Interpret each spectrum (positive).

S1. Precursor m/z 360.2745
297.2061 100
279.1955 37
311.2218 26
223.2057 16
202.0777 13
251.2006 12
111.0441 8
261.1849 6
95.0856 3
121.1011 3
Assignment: Composition C19H38NO5+; not identified further. RT 624 s.
Peak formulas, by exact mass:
- 311.2218 C18H31O4+ loss of CH7NO
- 297.2061 C17H29O4+ loss of C2H9NO
- 279.1955 C17H27O3+ loss of C2H11NO2
- 261.1849 C17H25O2+ loss of C2H13NO3
- 251.2006 C16H27O2+
- 223.2057 C15H27O+
- 111.0441 C6H7O2+

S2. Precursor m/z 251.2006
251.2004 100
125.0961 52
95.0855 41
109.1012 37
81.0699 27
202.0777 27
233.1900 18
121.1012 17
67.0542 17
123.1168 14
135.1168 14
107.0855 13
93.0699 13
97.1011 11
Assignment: Composition C16H27O2+; not identified further. RT 631 s.
Peak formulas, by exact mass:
- 251.2004 C16H27O2+ precursor
- 233.1900 C16H25O+ loss of H2O
- 135.1168 C10H15+
- 125.0961 C8H13O+
- 123.1168 C9H15+
- 121.1012 C9H13+
- 109.1012 C8H13+
- 107.0855 C8H11+
- 97.1011 C7H13+
- 95.0855 C7H11+
- 93.0699 C7H9+
- 81.0699 C6H9+
- 67.0542 C5H7+

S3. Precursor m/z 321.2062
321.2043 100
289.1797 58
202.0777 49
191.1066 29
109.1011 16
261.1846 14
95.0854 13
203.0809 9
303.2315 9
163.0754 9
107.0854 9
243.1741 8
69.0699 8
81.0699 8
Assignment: Composition C19H29O4+; not identified further. RT 613 s.
Peak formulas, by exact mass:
- 321.2043 C19H29O4+ precursor
- 289.1797 C18H25O3+ loss of CH4O
- 261.1846 C17H25O2+ loss of C2H4O2
- 243.1741 C17H23O+ loss of C2H6O3
- 191.1066 C12H15O2+
- 163.0754 C10H11O2+
- 109.1011 C8H13+
- 107.0854 C8H11+
- 95.0854 C7H11+
- 81.0699 C6H9+
- 69.0699 C5H9+

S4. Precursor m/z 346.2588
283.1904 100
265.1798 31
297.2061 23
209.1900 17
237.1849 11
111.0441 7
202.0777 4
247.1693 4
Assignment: Composition C18H36NO5+; not identified further. RT 606 s.
Peak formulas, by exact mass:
- 297.2061 C17H29O4+ loss of CH7NO
- 283.1904 C16H27O4+ loss of C2H9NO
- 265.1798 C16H25O3+ loss of C2H11NO2
- 247.1693 C16H23O2+ loss of C2H13NO3
- 237.1849 C15H25O2+
- 209.1900 C14H25O+
- 111.0441 C6H7O2+

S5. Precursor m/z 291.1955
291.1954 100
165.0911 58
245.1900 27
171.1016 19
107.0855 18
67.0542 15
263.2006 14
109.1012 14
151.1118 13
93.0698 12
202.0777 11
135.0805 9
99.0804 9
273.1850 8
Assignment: Composition C18H27O3+; not identified further. RT 630 s.
Peak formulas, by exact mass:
- 291.1954 C18H27O3+ precursor
- 273.1850 C18H25O2+ loss of H2O
- 263.2006 C17H27O2+ loss of CO
- 245.1900 C17H25O+ loss of CH2O2
- 171.1016 C9H15O3+
- 165.0911 C10H13O2+
- 151.1118 C10H15O+
- 135.0805 C9H11O+
- 109.1012 C8H13+
- 107.0855 C8H11+
- 99.0804 C6H11O+
- 93.0698 C7H9+
- 67.0542 C5H7+

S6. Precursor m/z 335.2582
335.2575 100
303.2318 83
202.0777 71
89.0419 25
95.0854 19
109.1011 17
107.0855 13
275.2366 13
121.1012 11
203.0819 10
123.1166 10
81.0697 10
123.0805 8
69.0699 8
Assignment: Composition C21H35O3+; not identified further. RT 649 s.
Peak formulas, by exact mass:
- 335.2575 C21H35O3+ precursor
- 303.2318 C20H31O2+ loss of CH4O
- 275.2366 C19H31O+ loss of C2H4O2
- 123.1166 C9H15+
- 123.0805 C8H11O+
- 121.1012 C9H13+
- 109.1011 C8H13+
- 107.0855 C8H11+
- 95.0854 C7H11+
- 81.0697 C6H9+
- 69.0699 C5H9+

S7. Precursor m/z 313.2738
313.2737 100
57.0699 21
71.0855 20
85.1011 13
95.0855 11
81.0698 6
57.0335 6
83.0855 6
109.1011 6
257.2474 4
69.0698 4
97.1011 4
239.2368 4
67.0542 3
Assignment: Composition C19H37O3+; not identified further. Class: Glycerolipids. RT 628 s.
Peak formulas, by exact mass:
- 313.2737 C19H37O3+ precursor
- 257.2474 C16H33O2+ loss of C3H4O
- 239.2368 C16H31O+ loss of C3H6O2
- 109.1011 C8H13+
- 97.1011 C7H13+
- 95.0855 C7H11+
- 85.1011 C6H13+
- 83.0855 C6H11+
- 81.0698 C6H9+
- 71.0855 C5H11+
- 69.0698 C5H9+
- 67.0542 C5H7+
- 57.0699 C4H9+
- 57.0335 C3H5O+

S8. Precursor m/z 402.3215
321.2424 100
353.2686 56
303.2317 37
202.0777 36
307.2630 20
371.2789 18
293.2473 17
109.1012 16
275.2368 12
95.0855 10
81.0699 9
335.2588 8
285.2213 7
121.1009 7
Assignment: C22H44NO5+; most likely C22H40O5 as [M+NH4]+. No structure assigned. RT 646 s.
Peak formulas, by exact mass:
- 371.2789 C21H39O5+ loss of CH5N
- 353.2686 C21H37O4+ loss of CH7NO
- 335.2588 C21H35O3+ loss of CH9NO2
- 321.2424 C20H33O3+ loss of C2H11NO2
- 307.2630 C20H35O2+ loss of C2H9NO3
- 303.2317 C20H31O2+ loss of C2H13NO3
- 293.2473 C19H33O2+
- 285.2213 C20H29O+
- 275.2368 C19H31O+
- 121.1009 C9H13+
- 109.1012 C8H13+
- 95.0855 C7H11+
- 81.0699 C6H9+

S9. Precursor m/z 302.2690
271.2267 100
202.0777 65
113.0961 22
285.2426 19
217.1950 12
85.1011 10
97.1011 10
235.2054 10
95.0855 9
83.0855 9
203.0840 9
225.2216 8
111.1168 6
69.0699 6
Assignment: C17H36NO3+; most likely C17H32O3 as [M+NH4]+. No structure assigned. RT 644 s.
Candidates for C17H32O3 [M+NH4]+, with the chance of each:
- methyl 10-oxohexadecanoate, CCCCCCC(=O)CCCCCCCCC(=O)OC (in silico), p=11%
- other, p=89%
Peak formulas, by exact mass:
- 285.2426 C17H33O3+ loss of NH3
- 271.2267 C16H31O3+ loss of CH5N
- 235.2054 C16H27O+ loss of CH9NO2
- 225.2216 C15H29O+ loss of C2H7NO2
- 217.1950 C16H25+ loss of CH11NO3
- 113.0961 C7H13O+
- 111.1168 C8H15+
- 97.1011 C7H13+
- 95.0855 C7H11+
- 85.1011 C6H13+
- 83.0855 C6H11+
- 69.0699 C5H9+

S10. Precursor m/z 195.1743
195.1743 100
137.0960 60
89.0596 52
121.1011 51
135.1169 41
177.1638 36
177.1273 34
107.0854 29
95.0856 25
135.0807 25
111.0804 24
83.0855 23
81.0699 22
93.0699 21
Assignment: Composition C13H23O+; not identified further. RT 639 s.
Peak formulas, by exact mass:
- 195.1743 C13H23O+ precursor
- 177.1638 C13H21+ loss of H2O
- 137.0960 C9H13O+ loss of C4H10
- 135.1169 C10H15+ loss of C3H8O
- 121.1011 C9H13+ loss of C4H10O
- 111.0804 C7H11O+ loss of C6H12
- 107.0854 C8H11+ loss of C5H12O
- 95.0856 C7H11+
- 93.0699 C7H9+
- 83.0855 C6H11+
- 81.0699 C6H9+

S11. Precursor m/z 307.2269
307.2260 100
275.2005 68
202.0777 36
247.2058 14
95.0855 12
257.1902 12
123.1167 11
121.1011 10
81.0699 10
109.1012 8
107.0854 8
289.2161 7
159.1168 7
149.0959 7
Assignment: Composition C19H31O3+; not identified further. RT 625 s.
Peak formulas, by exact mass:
- 307.2260 C19H31O3+ precursor
- 289.2161 C19H29O2+ loss of H2O
- 275.2005 C18H27O2+ loss of CH4O
- 257.1902 C18H25O+ loss of CH6O2
- 247.2058 C17H27O+ loss of C2H4O2
- 159.1168 C12H15+
- 149.0959 C10H13O+
- 123.1167 C9H15+
- 121.1011 C9H13+
- 109.1012 C8H13+
- 107.0854 C8H11+
- 95.0855 C7H11+
- 81.0699 C6H9+

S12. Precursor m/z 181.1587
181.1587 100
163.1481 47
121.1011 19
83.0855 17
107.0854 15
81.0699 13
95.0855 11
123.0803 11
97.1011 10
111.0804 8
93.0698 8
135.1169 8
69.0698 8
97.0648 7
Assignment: Composition C12H21O+; not identified further. RT 621 s.
Peak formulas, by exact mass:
- 181.1587 C12H21O+ precursor
- 163.1481 C12H19+ loss of H2O
- 135.1169 C10H15+ loss of C2H6O
- 123.0803 C8H11O+ loss of C4H10
- 121.1011 C9H13+ loss of C3H8O
- 111.0804 C7H11O+ loss of C5H10
- 107.0854 C8H11+ loss of C4H10O
- 97.1011 C7H13+ loss of C5H8O
- 97.0648 C6H9O+ loss of C6H12
- 95.0855 C7H11+ loss of C5H10O
- 93.0698 C7H9+ loss of C5H12O
- 83.0855 C6H11+ loss of C6H10O
- 81.0699 C6H9+
- 69.0698 C5H9+

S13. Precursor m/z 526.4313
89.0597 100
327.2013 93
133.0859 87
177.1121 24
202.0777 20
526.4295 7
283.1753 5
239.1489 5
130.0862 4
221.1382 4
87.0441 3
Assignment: C27H60NO8+; most likely C27H56O8 as [M+NH4]+. No structure assigned. Class: Organooxygen compounds. RT 652 s.
Candidates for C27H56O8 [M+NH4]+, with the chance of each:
- CCCCCCCCCCCCCOCCOCCOCCOCCOCCOCCOCCO, p=19%
- CCCCCCCCCCCC(C)OCCOCCOCCOCCOCCOCCOCCO (in silico), p=10%
- other, p=71%
Peak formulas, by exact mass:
- 526.4295 C27H60NO8+ precursor
- 327.2013 C14H31O8+
- 283.1753 C12H27O7+
- 239.1489 C10H23O6+

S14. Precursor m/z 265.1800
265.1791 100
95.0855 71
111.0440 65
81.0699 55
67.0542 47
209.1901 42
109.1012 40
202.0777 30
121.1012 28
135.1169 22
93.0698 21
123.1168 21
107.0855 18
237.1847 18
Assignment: Composition C16H25O3+; not identified further. RT 607 s.
Peak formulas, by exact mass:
- 265.1791 C16H25O3+ precursor
- 237.1847 C15H25O2+ loss of CO
- 209.1901 C14H25O+ loss of C2O2
- 135.1169 C10H15+
- 123.1168 C9H15+
- 121.1012 C9H13+
- 111.0440 C6H7O2+
- 109.1012 C8H13+
- 107.0855 C8H11+
- 95.0855 C7H11+
- 93.0698 C7H9+
- 81.0699 C6H9+
- 67.0542 C5H7+

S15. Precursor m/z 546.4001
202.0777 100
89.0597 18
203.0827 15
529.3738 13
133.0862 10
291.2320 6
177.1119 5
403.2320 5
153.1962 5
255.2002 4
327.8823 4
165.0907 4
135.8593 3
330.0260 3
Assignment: C29H56NO8+; most likely C29H52O8 as [M+NH4]+. No structure assigned. RT 627 s.
Candidates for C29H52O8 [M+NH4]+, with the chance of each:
- CCCCCCC(C)(C)c1ccc(OCCOCCOCCOCCOCCOCCOCCO)cc1, p=10%
- CCCCCCCCCc1ccc(OCCOCCOCCOCCOCCOCCOCCO)cc1, p=10%
- other, p=80%
Peak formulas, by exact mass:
- 529.3738 C29H53O8+ loss of NH3
- 403.2320 C20H35O8+
- 291.2320 C19H31O2+

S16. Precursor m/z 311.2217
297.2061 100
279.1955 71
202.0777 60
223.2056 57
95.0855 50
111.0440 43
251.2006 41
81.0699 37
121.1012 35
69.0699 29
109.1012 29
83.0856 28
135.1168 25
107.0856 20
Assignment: Composition C18H31O4+; not identified further. RT 624 s.
Peak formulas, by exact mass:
- 297.2061 C17H29O4+ loss of CH2
- 279.1955 C17H27O3+ loss of CH4O
- 251.2006 C16H27O2+ loss of C2H4O2
- 223.2056 C15H27O+ loss of C3H4O3
- 135.1168 C10H15+
- 121.1012 C9H13+
- 111.0440 C6H7O2+
- 109.1012 C8H13+
- 107.0856 C8H11+
- 95.0855 C7H11+
- 83.0856 C6H11+
- 81.0699 C6H9+
- 69.0699 C5H9+

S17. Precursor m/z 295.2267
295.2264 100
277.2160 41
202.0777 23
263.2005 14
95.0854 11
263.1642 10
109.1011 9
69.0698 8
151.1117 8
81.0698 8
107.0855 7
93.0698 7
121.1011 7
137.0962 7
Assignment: Composition C18H31O3+; not identified further. RT 614 s.
Peak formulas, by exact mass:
- 295.2264 C18H31O3+ precursor
- 277.2160 C18H29O2+ loss of H2O
- 263.2005 C17H27O2+ loss of CH4O
- 151.1117 C10H15O+
- 137.0962 C9H13O+
- 121.1011 C9H13+
- 109.1011 C8H13+
- 107.0855 C8H11+
- 95.0854 C7H11+
- 93.0698 C7H9+
- 81.0698 C6H9+
- 69.0698 C5H9+

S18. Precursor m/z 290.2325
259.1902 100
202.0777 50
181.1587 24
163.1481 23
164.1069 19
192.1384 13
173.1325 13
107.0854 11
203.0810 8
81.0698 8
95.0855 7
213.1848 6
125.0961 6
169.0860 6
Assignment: C15H32NO4+; most likely C15H28O4 as [M+NH4]+. No structure assigned. RT 621 s.
Candidates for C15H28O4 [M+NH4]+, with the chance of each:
- Dimethyl brassylate, COC(=O)CCCCCCCCCCCC(=O)OC, p=27%
- other, p=73%
Peak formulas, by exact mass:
- 259.1902 C14H27O4+ loss of CH5N
- 213.1848 C13H25O2+ loss of C2H7NO2
- 192.1384 C12H18NO+ loss of C3H14O3
- 181.1587 C12H21O+
- 173.1325 C13H17+
- 163.1481 C12H19+
- 125.0961 C8H13O+
- 107.0854 C8H11+
- 95.0855 C7H11+
- 81.0698 C6H9+

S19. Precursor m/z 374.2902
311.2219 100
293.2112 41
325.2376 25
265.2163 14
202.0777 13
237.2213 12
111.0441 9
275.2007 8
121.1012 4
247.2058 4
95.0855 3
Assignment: C20H40NO5+; most likely C20H36O5 as [M+NH4]+. No structure assigned. RT 640 s.
Peak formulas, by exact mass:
- 325.2376 C19H33O4+ loss of CH7NO
- 311.2219 C18H31O4+ loss of C2H9NO
- 293.2112 C18H29O3+ loss of C2H11NO2
- 275.2007 C18H27O2+ loss of C2H13NO3
- 265.2163 C17H29O2+
- 237.2213 C16H29O+
- 111.0441 C6H7O2+

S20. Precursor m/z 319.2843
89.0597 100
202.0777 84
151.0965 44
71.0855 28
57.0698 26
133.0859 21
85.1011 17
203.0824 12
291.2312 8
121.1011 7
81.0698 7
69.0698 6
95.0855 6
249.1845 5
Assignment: Composition C18H39O4+; not identified further. Class: Organooxygen compounds. RT 646 s.
Peak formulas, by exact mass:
- 151.0965 C6H15O4+
- 121.1011 C9H13+
- 95.0855 C7H11+
- 85.1011 C6H13+
- 81.0698 C6H9+
- 71.0855 C5H11+
- 69.0698 C5H9+
- 57.0698 C4H9+

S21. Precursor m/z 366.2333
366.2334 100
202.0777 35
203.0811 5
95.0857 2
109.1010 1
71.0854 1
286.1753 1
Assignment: No annotation. RT 625 s.

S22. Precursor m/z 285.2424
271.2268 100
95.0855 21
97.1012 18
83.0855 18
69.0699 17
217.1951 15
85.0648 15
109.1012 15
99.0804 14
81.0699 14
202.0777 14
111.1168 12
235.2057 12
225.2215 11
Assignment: Composition C17H33O3+; not identified further. RT 642 s.
Peak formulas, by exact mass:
- 271.2268 C16H31O3+ loss of CH2
- 235.2057 C16H27O+ loss of CH6O2
- 225.2215 C15H29O+ loss of C2H4O2
- 217.1951 C16H25+ loss of CH8O3
- 111.1168 C8H15+
- 109.1012 C8H13+
- 99.0804 C6H11O+
- 97.1012 C7H13+
- 95.0855 C7H11+
- 85.0648 C5H9O+
- 83.0855 C6H11+
- 81.0699 C6H9+
- 69.0699 C5H9+

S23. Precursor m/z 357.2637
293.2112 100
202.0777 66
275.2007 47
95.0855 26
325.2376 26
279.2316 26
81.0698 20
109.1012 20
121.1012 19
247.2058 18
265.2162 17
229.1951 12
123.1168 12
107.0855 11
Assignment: C20H37O5+; most likely C20H36O5 as [M+H]+. No structure assigned. RT 617 s.
Peak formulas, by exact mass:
- 325.2376 C19H33O4+ loss of CH4O
- 293.2112 C18H29O3+ loss of C2H8O2
- 279.2316 C18H31O2+ loss of C2H6O3
- 275.2007 C18H27O2+ loss of C2H10O3
- 265.2162 C17H29O2+ loss of C3H8O3
- 247.2058 C17H27O+
- 229.1951 C17H25+
- 123.1168 C9H15+
- 121.1012 C9H13+
- 109.1012 C8H13+
- 107.0855 C8H11+
- 95.0855 C7H11+
- 81.0698 C6H9+

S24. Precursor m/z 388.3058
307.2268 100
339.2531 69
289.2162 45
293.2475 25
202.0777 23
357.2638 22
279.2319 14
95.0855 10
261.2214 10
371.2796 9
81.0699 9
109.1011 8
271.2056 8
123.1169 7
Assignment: Composition C21H42NO5+; not identified further. RT 632 s.
Peak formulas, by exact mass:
- 371.2796 C21H39O5+ loss of NH3
- 357.2638 C20H37O5+ loss of CH5N
- 339.2531 C20H35O4+ loss of CH7NO
- 307.2268 C19H31O3+ loss of C2H11NO2
- 293.2475 C19H33O2+ loss of C2H9NO3
- 289.2162 C19H29O2+ loss of C2H13NO3
- 279.2319 C18H31O2+
- 271.2056 C19H27O+
- 261.2214 C18H29O+
- 123.1169 C9H15+
- 109.1011 C8H13+
- 95.0855 C7H11+
- 81.0699 C6H9+

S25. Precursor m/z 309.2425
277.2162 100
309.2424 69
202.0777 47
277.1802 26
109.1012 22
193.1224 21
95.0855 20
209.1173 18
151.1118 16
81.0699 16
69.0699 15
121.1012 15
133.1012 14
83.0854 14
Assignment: Composition C19H33O3+; not identified further. RT 610 s.
Peak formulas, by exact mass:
- 309.2424 C19H33O3+ precursor
- 277.2162 C18H29O2+ loss of CH4O
- 209.1173 C12H17O3+
- 193.1224 C12H17O2+
- 151.1118 C10H15O+
- 133.1012 C10H13+
- 121.1012 C9H13+
- 109.1012 C8H13+
- 95.0855 C7H11+
- 83.0854 C6H11+
- 81.0699 C6H9+
- 69.0699 C5H9+

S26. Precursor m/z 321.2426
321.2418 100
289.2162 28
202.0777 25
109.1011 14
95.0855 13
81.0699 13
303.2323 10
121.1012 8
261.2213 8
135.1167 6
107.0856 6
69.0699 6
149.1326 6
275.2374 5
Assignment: Composition C20H33O3+; not identified further. RT 646 s.
Peak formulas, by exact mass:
- 321.2418 C20H33O3+ precursor
- 303.2323 C20H31O2+ loss of H2O
- 289.2162 C19H29O2+ loss of CH4O
- 275.2374 C19H31O+ loss of CH2O2
- 261.2213 C18H29O+ loss of C2H4O2
- 149.1326 C11H17+
- 135.1167 C10H15+
- 121.1012 C9H13+
- 109.1011 C8H13+
- 107.0856 C8H11+
- 95.0855 C7H11+
- 81.0699 C6H9+
- 69.0699 C5H9+

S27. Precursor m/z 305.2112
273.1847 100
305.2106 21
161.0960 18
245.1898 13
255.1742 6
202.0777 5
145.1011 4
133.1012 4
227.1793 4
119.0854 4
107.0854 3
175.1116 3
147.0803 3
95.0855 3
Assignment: Composition C19H29O3+; not identified further. RT 608 s.
Candidates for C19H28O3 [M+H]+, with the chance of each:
- CCC=CC=C1C(=O)C=CC1CCCCCCCC(=O)OC, p=24%
- other, p=76%
Peak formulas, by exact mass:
- 305.2106 C19H29O3+ precursor
- 273.1847 C18H25O2+ loss of CH4O
- 255.1742 C18H23O+ loss of CH6O2
- 245.1898 C17H25O+ loss of C2H4O2
- 161.0960 C11H13O+
- 145.1011 C11H13+

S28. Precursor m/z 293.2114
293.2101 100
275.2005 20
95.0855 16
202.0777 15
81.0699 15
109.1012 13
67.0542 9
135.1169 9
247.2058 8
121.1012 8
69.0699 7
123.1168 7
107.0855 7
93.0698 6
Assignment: Composition C18H29O3+; not identified further. May be an in-source fragment of S23. RT 618 s.
Peak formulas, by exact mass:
- 293.2101 C18H29O3+ precursor
- 275.2005 C18H27O2+ loss of H2O
- 247.2058 C17H27O+ loss of CH2O2
- 135.1169 C10H15+
- 123.1168 C9H15+
- 121.1012 C9H13+
- 109.1012 C8H13+
- 107.0855 C8H11+
- 95.0855 C7H11+
- 93.0698 C7H9+
- 81.0699 C6H9+
- 69.0699 C5H9+
- 67.0542 C5H7+

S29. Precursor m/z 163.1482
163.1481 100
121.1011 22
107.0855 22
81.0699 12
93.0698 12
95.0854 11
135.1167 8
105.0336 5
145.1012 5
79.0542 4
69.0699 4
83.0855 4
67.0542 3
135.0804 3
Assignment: Composition C12H19+; not identified further. RT 621 s.
Peak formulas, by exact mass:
- 163.1481 C12H19+ precursor
- 135.1167 C10H15+ loss of C2H4
- 121.1011 C9H13+ loss of C3H6
- 107.0855 C8H11+ loss of C4H8
- 95.0854 C7H11+ loss of C5H8
- 93.0698 C7H9+ loss of C5H10
- 83.0855 C6H11+ loss of C6H8
- 81.0699 C6H9+ loss of C6H10
- 79.0542 C6H7+ loss of C6H12
- 69.0699 C5H9+ loss of C7H10
- 67.0542 C5H7+ loss of C7H12

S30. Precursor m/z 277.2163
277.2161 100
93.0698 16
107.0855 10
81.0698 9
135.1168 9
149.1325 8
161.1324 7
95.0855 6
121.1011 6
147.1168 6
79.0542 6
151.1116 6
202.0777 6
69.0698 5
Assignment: Composition C18H29O2+; not identified further. Possibly formed in the source. RT 648 s.
Peak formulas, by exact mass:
- 277.2161 C18H29O2+ precursor
- 161.1324 C12H17+
- 151.1116 C10H15O+
- 149.1325 C11H17+
- 147.1168 C11H15+
- 135.1168 C10H15+
- 121.1011 C9H13+
- 107.0855 C8H11+
- 95.0855 C7H11+
- 93.0698 C7H9+
- 81.0698 C6H9+
- 79.0542 C6H7+
- 69.0698 C5H9+

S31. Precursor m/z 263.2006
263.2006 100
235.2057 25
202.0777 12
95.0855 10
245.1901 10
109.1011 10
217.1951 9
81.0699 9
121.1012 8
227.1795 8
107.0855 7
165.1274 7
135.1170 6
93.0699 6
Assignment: Composition C17H27O2+; not identified further. RT 611 s.
Peak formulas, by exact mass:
- 263.2006 C17H27O2+ precursor
- 245.1901 C17H25O+ loss of H2O
- 235.2057 C16H27O+ loss of CO
- 227.1795 C17H23+ loss of 2 H2O
- 217.1951 C16H25+ loss of CH2O2
- 165.1274 C11H17O+ loss of C6H10O
- 135.1170 C10H15+
- 121.1012 C9H13+
- 109.1011 C8H13+
- 107.0855 C8H11+
- 95.0855 C7H11+
- 93.0699 C7H9+
- 81.0699 C6H9+

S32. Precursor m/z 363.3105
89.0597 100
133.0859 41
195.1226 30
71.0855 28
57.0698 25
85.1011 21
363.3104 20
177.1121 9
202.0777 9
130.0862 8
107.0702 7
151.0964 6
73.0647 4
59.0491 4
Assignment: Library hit: 3,6,9,12-Tetraoxatetracosan-1-ol; C20H42O5; [M+H]+; CCCCCCCCCCCCOCCOCCOCCOCCO. The spectrum does not place double bonds or branches. RT 644 s.
Peak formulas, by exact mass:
- 363.3104 C20H43O5+ precursor
- 195.1226 C8H19O5+
- 151.0964 C6H15O4+
- 107.0702 C4H11O3+
- 85.1011 C6H13+
- 73.0647 C4H9O+
- 71.0855 C5H11+
- 57.0698 C4H9+

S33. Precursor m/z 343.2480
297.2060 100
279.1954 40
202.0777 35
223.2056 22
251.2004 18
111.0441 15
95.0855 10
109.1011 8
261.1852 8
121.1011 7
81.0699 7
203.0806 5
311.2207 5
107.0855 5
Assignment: C19H35O5+; most likely C19H34O5 as [M+H]+. No structure assigned. Class: Fatty Acyls. RT 624 s.
Peak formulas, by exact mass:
- 311.2207 C18H31O4+ loss of CH4O
- 297.2060 C17H29O4+ loss of C2H6O
- 279.1954 C17H27O3+ loss of C2H8O2
- 261.1852 C17H25O2+ loss of C2H10O3
- 251.2004 C16H27O2+ loss of C3H8O3
- 223.2056 C15H27O+
- 121.1011 C9H13+
- 111.0441 C6H7O2+
- 109.1011 C8H13+
- 107.0855 C8H11+
- 95.0855 C7H11+
- 81.0699 C6H9+

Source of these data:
Listed for the study as a whole: Synechococcus, environmental samples
Acquired on: Orbitrap Exploris 480
Material: DOM extract with medium algal extract (15 ug)
Method: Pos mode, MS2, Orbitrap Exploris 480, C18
Data set: DOM Interlab Ring Trial LCMS - Lab 26
MassIVE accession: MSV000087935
